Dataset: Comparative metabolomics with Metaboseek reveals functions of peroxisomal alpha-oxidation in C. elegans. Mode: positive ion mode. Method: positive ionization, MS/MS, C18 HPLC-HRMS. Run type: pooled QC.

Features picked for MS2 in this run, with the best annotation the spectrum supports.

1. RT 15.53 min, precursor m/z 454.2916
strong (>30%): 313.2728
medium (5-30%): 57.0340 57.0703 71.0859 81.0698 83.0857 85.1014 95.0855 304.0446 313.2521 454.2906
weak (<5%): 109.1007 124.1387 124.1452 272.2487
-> [M+H]+ of LPE 16:0, C21H44NO7P (rule-based lipid annotation). The spectrum gives chain length, not branching or attachment site.
Fragment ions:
- 57.0340: C3H5O+
- 57.0703: C4H9+
- 71.0859: C5H11+
- 81.0698: C6H9+
- 83.0857: C6H11+
- 85.1014: C6H13+
- 95.0855: C7H11+
- 109.1007: C8H13+
- 313.2728: C19H37O3+
- 454.2906: C21H45NO7P+ precursor

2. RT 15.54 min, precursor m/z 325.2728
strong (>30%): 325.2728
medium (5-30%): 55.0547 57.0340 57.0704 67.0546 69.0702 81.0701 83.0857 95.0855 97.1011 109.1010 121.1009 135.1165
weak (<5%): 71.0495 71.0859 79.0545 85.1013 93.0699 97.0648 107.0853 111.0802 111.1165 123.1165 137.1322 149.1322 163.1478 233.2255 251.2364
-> Ion formula C20H37O3+; adduct and structure open. May be an in-source fragment.
Fragment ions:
- 55.0547: C4H7+
- 57.0340: C3H5O+
- 57.0704: C4H9+
- 67.0546: C5H7+
- 69.0702: C5H9+
- 71.0495: C4H7O+
- 71.0859: C5H11+
- 79.0545: C6H7+
- 81.0701: C6H9+
- 83.0857: C6H11+
- 85.1013: C6H13+
- 93.0699: C7H9+
- 95.0855: C7H11+
- 97.0648: C6H9O+
- 97.1011: C7H13+
- 107.0853: C8H11+
- 109.1010: C8H13+
- 111.0802: C7H11O+
- 111.1165: C8H15+
- 121.1009: C9H13+
- 123.1165: C9H15+
- 135.1165: C10H15+
- 137.1322: C10H17+
- 149.1322: C11H17+
- 163.1478: C12H19+
- 233.2255: C17H29+
- 251.2364: C17H31O+
- 325.2728: C20H37O3+ precursor

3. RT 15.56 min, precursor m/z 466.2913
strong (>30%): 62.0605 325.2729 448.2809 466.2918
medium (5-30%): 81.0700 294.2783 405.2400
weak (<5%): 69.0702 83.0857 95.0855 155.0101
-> lysophosphatidylethanolamine; LPE 17:1; C22H44NO7P; [M+H]+. Double-bond position and branching are not determined.
Fragment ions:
- 62.0605: C2H8NO+
- 69.0702: C5H9+
- 81.0700: C6H9+
- 83.0857: C6H11+
- 95.0855: C7H11+
- 155.0101: C3H8O5P+
- 294.2783: C19H36NO+
- 325.2729: C20H37O3+
- 405.2400: C20H38O6P+
- 448.2809: C22H43NO6P+
- 466.2918: C22H45NO7P+ precursor

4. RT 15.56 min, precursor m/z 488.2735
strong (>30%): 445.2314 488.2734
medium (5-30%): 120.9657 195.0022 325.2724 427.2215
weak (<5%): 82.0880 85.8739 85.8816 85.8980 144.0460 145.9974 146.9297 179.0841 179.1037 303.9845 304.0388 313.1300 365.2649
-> Ion C22H44NNaO7P+, likely [M+Na]+ of C22H44NO7P; structure open. Class: Glycerophospholipids.
Fragment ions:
- 145.9974: C2H6NNaO3P+
- 179.1037: C9H16NaO2+
- 195.0022: C3H9NaO6P+
- 325.2724: C20H37O3+
- 365.2649: C20H38NaO4+
- 427.2215: C20H37NaO6P+
- 445.2314: C20H39NaO7P+
- 488.2734: C22H44NNaO7P+ precursor

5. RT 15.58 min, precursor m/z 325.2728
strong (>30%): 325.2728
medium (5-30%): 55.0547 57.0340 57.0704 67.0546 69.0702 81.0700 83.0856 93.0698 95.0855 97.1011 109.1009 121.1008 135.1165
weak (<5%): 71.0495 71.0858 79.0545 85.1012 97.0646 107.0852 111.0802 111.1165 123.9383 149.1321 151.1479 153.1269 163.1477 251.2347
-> Ion formula C20H37O3+; adduct and structure open. May be an in-source fragment.
Fragment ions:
- 55.0547: C4H7+
- 57.0340: C3H5O+
- 57.0704: C4H9+
- 67.0546: C5H7+
- 69.0702: C5H9+
- 71.0495: C4H7O+
- 71.0858: C5H11+
- 79.0545: C6H7+
- 81.0700: C6H9+
- 83.0856: C6H11+
- 85.1012: C6H13+
- 93.0698: C7H9+
- 95.0855: C7H11+
- 97.0646: C6H9O+
- 97.1011: C7H13+
- 107.0852: C8H11+
- 109.1009: C8H13+
- 111.0802: C7H11O+
- 111.1165: C8H15+
- 121.1008: C9H13+
- 135.1165: C10H15+
- 149.1321: C11H17+
- 151.1479: C11H19+
- 153.1269: C10H17O+
- 163.1477: C12H19+
- 325.2728: C20H37O3+ precursor

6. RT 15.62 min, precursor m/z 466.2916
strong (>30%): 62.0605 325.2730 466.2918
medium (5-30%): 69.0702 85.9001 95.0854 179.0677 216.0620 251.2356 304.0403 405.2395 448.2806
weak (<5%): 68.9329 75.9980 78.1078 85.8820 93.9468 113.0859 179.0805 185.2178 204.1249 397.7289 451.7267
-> [M+H]+ of LPE 17:1, C22H44NO7P (rule-based lipid annotation). Double-bond position and branching are not determined.
Fragment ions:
- 62.0605: C2H8NO+
- 69.0702: C5H9+
- 95.0854: C7H11+
- 216.0620: C5H15NO6P+
- 251.2356: C17H31O+
- 325.2730: C20H37O3+
- 405.2395: C20H38O6P+
- 448.2806: C22H43NO6P+
- 466.2918: C22H45NO7P+ precursor

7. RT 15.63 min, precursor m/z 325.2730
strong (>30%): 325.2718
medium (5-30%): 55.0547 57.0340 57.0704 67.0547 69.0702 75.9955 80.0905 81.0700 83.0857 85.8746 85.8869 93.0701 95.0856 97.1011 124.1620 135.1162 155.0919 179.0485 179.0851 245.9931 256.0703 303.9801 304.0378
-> Ion formula C20H37O3+; adduct and structure open. May be an in-source fragment.
Fragment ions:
- 55.0547: C4H7+
- 57.0340: C3H5O+
- 57.0704: C4H9+
- 67.0547: C5H7+
- 69.0702: C5H9+
- 81.0700: C6H9+
- 83.0857: C6H11+
- 93.0701: C7H9+
- 95.0856: C7H11+
- 97.1011: C7H13+
- 135.1162: C10H15+
- 325.2718: C20H37O3+ precursor

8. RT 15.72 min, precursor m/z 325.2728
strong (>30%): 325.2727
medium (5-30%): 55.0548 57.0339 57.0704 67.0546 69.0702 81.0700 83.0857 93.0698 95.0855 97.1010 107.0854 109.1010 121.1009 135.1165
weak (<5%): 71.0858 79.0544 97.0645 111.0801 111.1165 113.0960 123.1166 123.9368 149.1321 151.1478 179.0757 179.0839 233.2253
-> Ion C20H37O3+, likely [M+H-H2O]+ of C20H38O4; structure open. Class: Glycerolipids.
Fragment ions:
- 55.0548: C4H7+
- 57.0339: C3H5O+
- 57.0704: C4H9+
- 67.0546: C5H7+
- 69.0702: C5H9+
- 71.0858: C5H11+
- 79.0544: C6H7+
- 81.0700: C6H9+
- 83.0857: C6H11+
- 93.0698: C7H9+
- 95.0855: C7H11+
- 97.0645: C6H9O+
- 97.1010: C7H13+
- 107.0854: C8H11+
- 109.1010: C8H13+
- 111.0801: C7H11O+
- 111.1165: C8H15+
- 113.0960: C7H13O+
- 121.1009: C9H13+
- 123.1166: C9H15+
- 135.1165: C10H15+
- 149.1321: C11H17+
- 151.1478: C11H19+
- 233.2253: C17H29+
- 325.2727: C20H37O3+ precursor

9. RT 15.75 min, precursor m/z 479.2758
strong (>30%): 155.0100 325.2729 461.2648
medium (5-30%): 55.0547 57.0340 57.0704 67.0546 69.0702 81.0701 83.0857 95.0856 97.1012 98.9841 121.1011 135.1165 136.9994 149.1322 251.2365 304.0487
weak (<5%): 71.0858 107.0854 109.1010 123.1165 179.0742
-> Ion formula C23H44O8P+; adduct and structure open.
Fragment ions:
- 55.0547: C4H7+
- 57.0340: C3H5O+
- 57.0704: C4H9+
- 67.0546: C5H7+
- 69.0702: C5H9+
- 71.0858: C5H11+
- 81.0701: C6H9+
- 83.0857: C6H11+
- 95.0856: C7H11+
- 97.1012: C7H13+
- 98.9841: H4O4P+
- 107.0854: C8H11+
- 109.1010: C8H13+
- 121.1011: C9H13+
- 123.1165: C9H15+
- 135.1165: C10H15+
- 136.9994: C3H6O4P+
- 149.1322: C11H17+
- 155.0100: C3H8O5P+
- 251.2365: C17H31O+
- 325.2729: C20H37O3+
- 461.2648: C23H42O7P+

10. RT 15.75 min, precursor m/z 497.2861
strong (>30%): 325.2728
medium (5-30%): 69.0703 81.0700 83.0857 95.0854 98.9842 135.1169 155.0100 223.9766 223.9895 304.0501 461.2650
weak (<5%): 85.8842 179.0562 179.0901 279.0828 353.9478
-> Ion C23H46O9P+, likely [M+H]+ of C23H45O9P; structure open.
Fragment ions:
- 69.0703: C5H9+
- 81.0700: C6H9+
- 83.0857: C6H11+
- 95.0854: C7H11+
- 98.9842: H4O4P+
- 135.1169: C10H15+
- 155.0100: C3H8O5P+
- 179.0901: C7H15O5+
- 279.0828: C7H20O9P+
- 325.2728: C20H37O3+
- 461.2650: C23H42O7P+

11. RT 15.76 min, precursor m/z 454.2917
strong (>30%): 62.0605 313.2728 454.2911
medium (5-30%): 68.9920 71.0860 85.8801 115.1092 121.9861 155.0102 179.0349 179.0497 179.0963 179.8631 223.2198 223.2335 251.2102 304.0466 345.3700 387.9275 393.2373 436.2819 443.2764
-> Level 3: LPE 16:0 | C21H44NO7P | [M+H]+. Branching and the place of the chain on the backbone are not determined.
Fragment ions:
- 62.0605: C2H8NO+
- 71.0860: C5H11+
- 155.0102: C3H8O5P+
- 313.2728: C19H37O3+
- 436.2819: C21H43NO6P+
- 454.2911: C21H45NO7P+ precursor

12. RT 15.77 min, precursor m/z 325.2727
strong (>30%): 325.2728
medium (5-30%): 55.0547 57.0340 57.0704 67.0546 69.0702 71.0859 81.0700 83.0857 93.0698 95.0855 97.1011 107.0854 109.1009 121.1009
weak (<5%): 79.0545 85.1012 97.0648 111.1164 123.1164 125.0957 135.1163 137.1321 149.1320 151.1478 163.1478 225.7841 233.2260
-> Ion formula C20H37O3+; adduct and structure open. Possibly an in-source product of 9.
Fragment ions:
- 55.0547: C4H7+
- 57.0340: C3H5O+
- 57.0704: C4H9+
- 67.0546: C5H7+
- 69.0702: C5H9+
- 71.0859: C5H11+
- 79.0545: C6H7+
- 81.0700: C6H9+
- 83.0857: C6H11+
- 85.1012: C6H13+
- 93.0698: C7H9+
- 95.0855: C7H11+
- 97.0648: C6H9O+
- 97.1011: C7H13+
- 107.0854: C8H11+
- 109.1009: C8H13+
- 111.1164: C8H15+
- 121.1009: C9H13+
- 123.1164: C9H15+
- 125.0957: C8H13O+
- 135.1163: C10H15+
- 137.1321: C10H17+
- 149.1320: C11H17+
- 151.1478: C11H19+
- 163.1478: C12H19+
- 233.2260: C17H29+
- 325.2728: C20H37O3+ precursor

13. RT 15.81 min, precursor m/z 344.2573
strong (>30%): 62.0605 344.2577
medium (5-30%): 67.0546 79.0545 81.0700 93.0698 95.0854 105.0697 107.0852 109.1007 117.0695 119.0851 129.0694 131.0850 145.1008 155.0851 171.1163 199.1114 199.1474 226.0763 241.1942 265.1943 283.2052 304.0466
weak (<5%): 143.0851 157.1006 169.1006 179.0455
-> Level 3: NAE 20:6 | C22H33NO2 | [M+H]+.
Fragment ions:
- 62.0605: C2H8NO+
- 67.0546: C5H7+
- 79.0545: C6H7+
- 81.0700: C6H9+
- 93.0698: C7H9+
- 95.0854: C7H11+
- 105.0697: C8H9+
- 107.0852: C8H11+
- 109.1007: C8H13+
- 117.0695: C9H9+
- 119.0851: C9H11+
- 129.0694: C10H9+
- 131.0850: C10H11+
- 143.0851: C11H11+
- 145.1008: C11H13+
- 155.0851: C12H11+
- 157.1006: C12H13+
- 169.1006: C13H13+
- 171.1163: C13H15+
- 199.1114: C14H15O+
- 199.1474: C15H19+
- 241.1942: C18H25+
- 265.1943: C20H25+
- 283.2052: C20H27O+
- 344.2577: C22H34NO2+ precursor

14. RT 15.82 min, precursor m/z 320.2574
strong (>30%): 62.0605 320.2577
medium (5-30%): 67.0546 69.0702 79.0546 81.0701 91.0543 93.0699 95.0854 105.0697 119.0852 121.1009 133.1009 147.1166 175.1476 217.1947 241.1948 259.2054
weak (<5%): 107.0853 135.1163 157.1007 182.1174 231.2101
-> Lipid: NAE 18:4 (C20H33NO2, [M+H]+). Double-bond position and branching are not determined.
Fragment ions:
- 62.0605: C2H8NO+
- 67.0546: C5H7+
- 69.0702: C5H9+
- 79.0546: C6H7+
- 81.0701: C6H9+
- 91.0543: C7H7+
- 93.0699: C7H9+
- 95.0854: C7H11+
- 105.0697: C8H9+
- 107.0853: C8H11+
- 119.0852: C9H11+
- 121.1009: C9H13+
- 133.1009: C10H13+
- 135.1163: C10H15+
- 147.1166: C11H15+
- 157.1007: C12H13+
- 175.1476: C13H19+
- 182.1174: C10H16NO2+
- 217.1947: C16H25+
- 231.2101: C17H27+
- 241.1948: C18H25+
- 259.2054: C18H27O+
- 320.2577: C20H34NO2+ precursor

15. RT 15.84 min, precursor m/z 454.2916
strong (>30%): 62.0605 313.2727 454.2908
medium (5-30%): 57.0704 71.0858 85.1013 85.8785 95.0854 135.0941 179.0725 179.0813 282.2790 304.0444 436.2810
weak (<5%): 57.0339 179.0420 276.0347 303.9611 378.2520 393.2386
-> LPE 16:0, C21H44NO7P, [M+H]+; lysophosphatidylethanolamine by its class-specific fragments. The spectrum gives chain length, not branching or attachment site.
Fragment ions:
- 57.0339: C3H5O+
- 57.0704: C4H9+
- 62.0605: C2H8NO+
- 71.0858: C5H11+
- 85.1013: C6H13+
- 95.0854: C7H11+
- 282.2790: C18H36NO+
- 313.2727: C19H37O3+
- 393.2386: C19H38O6P+
- 436.2810: C21H43NO6P+
- 454.2908: C21H45NO7P+ precursor

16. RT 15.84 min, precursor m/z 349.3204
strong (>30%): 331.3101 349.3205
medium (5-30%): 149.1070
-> Ion formula C22H41N2O+; adduct and structure open.
Fragment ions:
- 149.1070: C9H13N2+
- 331.3101: C22H39N2+
- 349.3205: C22H41N2O+ precursor
Candidates, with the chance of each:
- CCCCCCCCCCCCCCC1(O)C=CC2=[N+](C)CCCN21 as [M]+: 0.05
- CCCCCCCCCCCCCCC1([O-])C=CC2=[N+](C)CCCN21 as [M+H]+: 0.05
- other: 0.90

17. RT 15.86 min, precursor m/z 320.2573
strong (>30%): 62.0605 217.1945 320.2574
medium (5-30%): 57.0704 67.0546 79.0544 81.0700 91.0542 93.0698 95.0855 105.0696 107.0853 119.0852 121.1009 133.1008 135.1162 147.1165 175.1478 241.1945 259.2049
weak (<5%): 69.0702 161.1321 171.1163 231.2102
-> Lipid: NAE 18:4 (C20H33NO2, [M+H]+). Double-bond position and branching are not determined.
Fragment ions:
- 57.0704: C4H9+
- 62.0605: C2H8NO+
- 67.0546: C5H7+
- 69.0702: C5H9+
- 79.0544: C6H7+
- 81.0700: C6H9+
- 91.0542: C7H7+
- 93.0698: C7H9+
- 95.0855: C7H11+
- 105.0696: C8H9+
- 107.0853: C8H11+
- 119.0852: C9H11+
- 121.1009: C9H13+
- 133.1008: C10H13+
- 135.1162: C10H15+
- 147.1165: C11H15+
- 161.1321: C12H17+
- 171.1163: C13H15+
- 175.1478: C13H19+
- 217.1945: C16H25+
- 231.2102: C17H27+
- 241.1945: C18H25+
- 259.2049: C18H27O+
- 320.2574: C20H34NO2+ precursor

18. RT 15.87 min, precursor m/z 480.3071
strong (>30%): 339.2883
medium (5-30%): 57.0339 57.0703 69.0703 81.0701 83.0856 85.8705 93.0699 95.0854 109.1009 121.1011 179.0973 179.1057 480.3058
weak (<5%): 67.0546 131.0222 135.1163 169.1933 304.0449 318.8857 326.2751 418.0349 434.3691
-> Level 3: LPE 18:1 | C23H46NO7P | [M+H]+.
Fragment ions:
- 57.0339: C3H5O+
- 57.0703: C4H9+
- 67.0546: C5H7+
- 69.0703: C5H9+
- 81.0701: C6H9+
- 83.0856: C6H11+
- 93.0699: C7H9+
- 95.0854: C7H11+
- 109.1009: C8H13+
- 121.1011: C9H13+
- 135.1163: C10H15+
- 179.1057: C11H15O2+
- 339.2883: C21H39O3+
- 480.3058: C23H47NO7P+ precursor

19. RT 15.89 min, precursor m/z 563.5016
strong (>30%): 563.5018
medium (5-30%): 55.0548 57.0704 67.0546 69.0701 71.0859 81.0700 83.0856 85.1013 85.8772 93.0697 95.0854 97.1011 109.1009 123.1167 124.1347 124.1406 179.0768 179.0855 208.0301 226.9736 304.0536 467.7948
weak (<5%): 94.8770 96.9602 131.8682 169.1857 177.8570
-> Ion C36H67O4+, likely [M+H-H2O]+ of C36H68O5; structure open.
Fragment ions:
- 55.0548: C4H7+
- 57.0704: C4H9+
- 67.0546: C5H7+
- 69.0701: C5H9+
- 71.0859: C5H11+
- 81.0700: C6H9+
- 83.0856: C6H11+
- 85.1013: C6H13+
- 93.0697: C7H9+
- 95.0854: C7H11+
- 97.1011: C7H13+
- 109.1009: C8H13+
- 123.1167: C9H15+
- 563.5018: C36H67O4+ precursor

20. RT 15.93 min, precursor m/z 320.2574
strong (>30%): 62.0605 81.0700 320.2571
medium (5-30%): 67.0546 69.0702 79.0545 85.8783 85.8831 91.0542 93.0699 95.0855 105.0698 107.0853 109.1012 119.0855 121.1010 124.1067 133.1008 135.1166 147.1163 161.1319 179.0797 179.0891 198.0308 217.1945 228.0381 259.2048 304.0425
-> Lipid: NAE 18:4 (C20H33NO2, [M+H]+).
Fragment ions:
- 62.0605: C2H8NO+
- 67.0546: C5H7+
- 69.0702: C5H9+
- 79.0545: C6H7+
- 81.0700: C6H9+
- 91.0542: C7H7+
- 93.0699: C7H9+
- 95.0855: C7H11+
- 105.0698: C8H9+
- 107.0853: C8H11+
- 109.1012: C8H13+
- 119.0855: C9H11+
- 121.1010: C9H13+
- 133.1008: C10H13+
- 135.1166: C10H15+
- 147.1163: C11H15+
- 161.1319: C12H17+
- 217.1945: C16H25+
- 259.2048: C18H27O+
- 320.2571: C20H34NO2+ precursor

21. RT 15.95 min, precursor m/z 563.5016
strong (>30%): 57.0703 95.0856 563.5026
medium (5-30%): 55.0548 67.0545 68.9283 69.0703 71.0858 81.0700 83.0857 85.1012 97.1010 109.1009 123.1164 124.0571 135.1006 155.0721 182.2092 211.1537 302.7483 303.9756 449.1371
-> Ion C36H67O4+, likely [M+H-H2O]+ of C36H68O5; structure open.
Fragment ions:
- 55.0548: C4H7+
- 57.0703: C4H9+
- 67.0545: C5H7+
- 69.0703: C5H9+
- 71.0858: C5H11+
- 81.0700: C6H9+
- 83.0857: C6H11+
- 85.1012: C6H13+
- 95.0856: C7H11+
- 97.1010: C7H13+
- 109.1009: C8H13+
- 123.1164: C9H15+
- 135.1006: C6H15O3+
- 563.5026: C36H67O4+ precursor

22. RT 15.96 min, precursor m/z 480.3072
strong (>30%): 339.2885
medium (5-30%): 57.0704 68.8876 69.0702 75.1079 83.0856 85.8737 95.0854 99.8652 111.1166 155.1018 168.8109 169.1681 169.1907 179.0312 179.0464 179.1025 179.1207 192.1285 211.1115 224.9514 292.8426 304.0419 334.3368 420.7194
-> Lipid: LPE 18:1 (C23H46NO7P, [M+H]+).
Fragment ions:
- 57.0704: C4H9+
- 69.0702: C5H9+
- 83.0856: C6H11+
- 95.0854: C7H11+
- 111.1166: C8H15+
- 179.0464: C6H12O4P+
- 211.1115: C15H15O+
- 339.2885: C21H39O3+
